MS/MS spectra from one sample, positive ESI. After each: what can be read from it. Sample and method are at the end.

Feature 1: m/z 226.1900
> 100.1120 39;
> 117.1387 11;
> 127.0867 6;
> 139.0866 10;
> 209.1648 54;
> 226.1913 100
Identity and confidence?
Level 4: C12H23N3O | [M+H]+. tR 2167 s.
Fragment ions: 226.1913 precursor; 209.1648 C12H21N2O+ (NH3 lost); 139.0866 C7H11N2O+ (C5H13N lost); 127.0867 C6H11N2O+ (C6H13N lost); 117.1387 C6H17N2+ (C6H7NO lost); 100.1120 C6H14N+ (C6H10N2O lost)

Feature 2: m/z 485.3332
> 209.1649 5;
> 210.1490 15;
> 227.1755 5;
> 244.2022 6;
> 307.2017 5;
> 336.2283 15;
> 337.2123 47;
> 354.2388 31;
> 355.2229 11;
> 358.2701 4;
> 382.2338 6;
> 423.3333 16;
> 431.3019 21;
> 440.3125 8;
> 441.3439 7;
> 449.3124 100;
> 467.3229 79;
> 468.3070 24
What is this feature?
Likely formula C24H44N4O6 ([M+H]+, ion C24H45N4O6+). Estimated probability 0.96. tR 2170 s.
Fragment ions: 468.3070 C24H42N3O6+ (NH3 lost); 467.3229 C24H43N4O5+ (H2O lost); 449.3124 C24H41N4O4+ (2 H2O lost); 441.3439 C23H45N4O4+ (CO2 lost); 440.3125 C23H42N3O5+ (CH3NO lost); 431.3019 C24H39N4O3+ (3 H2O lost); 423.3333 C23H43N4O3+ (CH2O3 lost); 382.2338 C19H32N3O5+ (C5H13NO lost); 358.2701 C18H36N3O4+ (C6H9NO2 lost); 355.2229 C18H31N2O5+ (C6H14N2O lost); 354.2388 C18H32N3O4+ (C6H13NO2 lost); 337.2123 C18H29N2O4+ (C6H16N2O2 lost); 336.2283 C18H30N3O3+ (C6H15NO3 lost); 307.2017 C17H27N2O3+ (C7H18N2O3 lost); 244.2022 C12H26N3O2+; 227.1755 C12H23N2O2+; 210.1490 C12H20NO2+; 209.1649 C12H21N2O+

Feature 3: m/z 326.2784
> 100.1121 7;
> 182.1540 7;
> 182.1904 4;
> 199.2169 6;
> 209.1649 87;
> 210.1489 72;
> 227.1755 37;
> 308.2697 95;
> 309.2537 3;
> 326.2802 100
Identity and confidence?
The ion is C18H36N3O2+. Estimated probability 0.99. tR 2173 s.
Ranked candidates for C18H35N3O2 [M+H]+: 14% O=C1CCCCC(=O)NCCCCCCNCCCCCCN1 (in silico); 86% none of these
Fragment ions: 326.2802 precursor; 308.2697 C18H34N3O+ (H2O lost); 227.1755 C12H23N2O2+ (C6H13N lost); 210.1489 C12H20NO2+ (C6H16N2 lost); 209.1649 C12H21N2O+ (C6H15NO lost); 199.2169 C12H27N2+ (C6H9NO2 lost); 182.1904 C12H24N+ (C6H12N2O2 lost); 182.1540 C11H20NO+ (C7H16N2O lost); 100.1121 C6H14N+

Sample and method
Source given for the study: environmental samples
Acquired on: LTQ Orbitrap Velos Pro
Run details: treatment: DBNPA biocide; microcosm type: abiotic; setting: Laurel stream; health: hydraulic fracturing impacted; time: day 7; material: stream water
Dataset: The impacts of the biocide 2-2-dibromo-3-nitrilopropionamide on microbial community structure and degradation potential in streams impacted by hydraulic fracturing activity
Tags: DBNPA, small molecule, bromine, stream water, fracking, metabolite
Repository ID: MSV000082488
